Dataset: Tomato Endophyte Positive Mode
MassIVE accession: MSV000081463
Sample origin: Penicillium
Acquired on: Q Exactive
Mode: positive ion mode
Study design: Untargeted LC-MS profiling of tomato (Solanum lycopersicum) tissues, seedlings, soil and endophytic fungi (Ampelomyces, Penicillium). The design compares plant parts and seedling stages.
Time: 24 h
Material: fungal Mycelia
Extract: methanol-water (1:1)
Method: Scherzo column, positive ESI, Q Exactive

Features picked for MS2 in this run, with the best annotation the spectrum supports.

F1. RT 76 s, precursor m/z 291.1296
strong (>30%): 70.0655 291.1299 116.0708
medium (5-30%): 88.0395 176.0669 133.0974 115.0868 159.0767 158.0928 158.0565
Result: [M+H]+ of Argininosuccinic acid (C10H18N4O6); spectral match. N=C(NCCCC(N)C(=O)O)NC(CC(=O)O)C(=O)O.
Annotated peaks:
70.0655 = C4H8N+
88.0395 = C3H6NO2+
115.0868 = C5H11N2O+
116.0708 = C5H10NO2+ from *CCCC(N)C(=O)O
133.0974 = C5H13N2O2+ from *NCCCC(N)C(=O)O
158.0565 = C5H8N3O3+
159.0767 = C6H11N2O3+
176.0669 = C5H10N3O4+ from *NC(=N)NC(CC(=O)O)C(=O)O
291.1299 = precursor

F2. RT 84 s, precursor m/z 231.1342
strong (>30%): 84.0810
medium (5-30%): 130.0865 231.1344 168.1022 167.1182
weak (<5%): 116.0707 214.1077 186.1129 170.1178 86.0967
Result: C10H19N2O4+; most likely C10H18N2O4 as [M+H]+. No structure assigned.
Annotated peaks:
84.0810 = C5H10N+
116.0707 = C5H10NO2+
130.0865 = C6H12NO2+
167.1182 = C9H15N2O+ loss of CH2O2 + H2O
168.1022 = C9H14NO2+ loss of CH5NO2
231.1344 = precursor

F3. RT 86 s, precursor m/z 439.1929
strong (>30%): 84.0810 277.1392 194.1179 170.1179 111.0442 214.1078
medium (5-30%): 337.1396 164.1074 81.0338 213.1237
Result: C17H31N2O11+; most likely C17H30N2O11 as [M+H]+. No structure assigned. Likely class: Carboxylic acids and derivatives.
Ranked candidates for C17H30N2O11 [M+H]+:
O=C(O)CCC(NCCCCC(NCC(=O)C(O)C(O)C(O)CO)C(=O)O)C(=O)O (in silico) (5%)
O=C(O)CCC(NC(CCCCNCC(=O)C(O)C(O)C(O)CO)C(=O)O)C(=O)O (in silico) (5%)
other (90%)
Annotated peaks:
81.0338 = C5H5O+
84.0810 = C5H10N+
111.0442 = C6H7O2+
164.1074 = C10H14NO+
170.1179 = C9H16NO2+
194.1179 = C11H16NO2+
213.1237 = C10H17N2O3+
214.1078 = C10H16NO4+
277.1392 = C11H21N2O6+
337.1396 = C16H21N2O6+

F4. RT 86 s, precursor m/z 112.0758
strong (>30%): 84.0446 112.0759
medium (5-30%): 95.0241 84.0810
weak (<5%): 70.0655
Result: Ion formula C6H10NO+; adduct and structure open.
Annotated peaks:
84.0446 = C4H6NO+ loss of C2H4
84.0810 = C5H10N+ loss of CO
112.0759 = precursor

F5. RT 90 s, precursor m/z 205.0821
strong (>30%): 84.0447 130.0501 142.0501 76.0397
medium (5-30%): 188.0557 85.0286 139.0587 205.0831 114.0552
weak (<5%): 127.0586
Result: [M+H]+ of Glutamylglycine (C7H12N2O5); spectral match. NC(CCC(=O)NCC(=O)O)C(=O)O.
Annotated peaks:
76.0397 = C2H6NO2+
84.0447 = C4H6NO+
114.0552 = C5H8NO2+ loss of C2H5NO3
130.0501 = C5H8NO3+ loss of C2H5NO2
142.0501 = C6H8NO3+ loss of CH5NO2
188.0557 = C7H10NO5+ loss of NH3
205.0831 = precursor

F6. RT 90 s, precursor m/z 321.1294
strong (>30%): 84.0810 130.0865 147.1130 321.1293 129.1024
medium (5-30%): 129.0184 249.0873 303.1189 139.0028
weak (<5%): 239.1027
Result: C12H21N2O8+; most likely C12H20N2O8 as [M+H]+. No structure assigned.
Ranked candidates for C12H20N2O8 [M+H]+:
NCCCCC(NC(=O)C(O)(CC(=O)O)CC(=O)O)C(=O)O (in silico) (7%)
NCCCCC(NC(=O)CC(O)(CC(=O)O)C(=O)O)C(=O)O (in silico) (5%)
NC(CCCCNC(=O)C(O)(CC(=O)O)CC(=O)O)C(=O)O (5%)
other (83%)
Annotated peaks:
84.0810 = C5H10N+
129.0184 = C5H5O4+
129.1024 = C6H13N2O+
130.0865 = C6H12NO2+
147.1130 = C6H15N2O2+
239.1027 = C11H15N2O4+ loss of CH6O4
249.0873 = C12H13N2O4+ loss of H8O4
303.1189 = C12H19N2O7+ loss of H2O
321.1293 = precursor

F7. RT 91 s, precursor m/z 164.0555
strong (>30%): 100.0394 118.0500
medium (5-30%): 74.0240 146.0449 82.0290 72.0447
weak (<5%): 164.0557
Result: Ion formula C5H10NO5+; adduct and structure open.
Annotated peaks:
72.0447 = C3H6NO+ loss of C2H4O4
74.0240 = C2H4NO2+ loss of C3H6O3
82.0290 = C4H4NO+ loss of CH6O4
100.0394 = C4H6NO2+ loss of CH2O2 + H2O
118.0500 = C4H8NO3+ loss of CH2O2
146.0449 = C5H8NO4+ loss of H2O
164.0557 = precursor

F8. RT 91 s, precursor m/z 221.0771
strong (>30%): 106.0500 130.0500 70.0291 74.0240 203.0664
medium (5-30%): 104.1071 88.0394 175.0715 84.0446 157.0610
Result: C7H13N2O6+; most likely C7H12N2O6 as [M+H]+. No structure assigned.
Ranked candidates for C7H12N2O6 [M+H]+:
beta-Aspartylserine, NC(CC(=O)NC(CO)C(=O)O)C(=O)O (37%)
Asp-Ser, NC(CC(=O)O)C(=O)NC(CO)C(=O)O (4%)
other (59%)
Annotated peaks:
70.0291 = C3H4NO+
74.0240 = C2H4NO2+
84.0446 = C4H6NO+
88.0394 = C3H6NO2+
106.0500 = C3H8NO3+
130.0500 = C5H8NO3+ loss of C2H5NO3
157.0610 = C6H9N2O3+ loss of CH2O2 + H2O
175.0715 = C6H11N2O4+ loss of CH2O2
203.0664 = C7H11N2O5+ loss of H2O
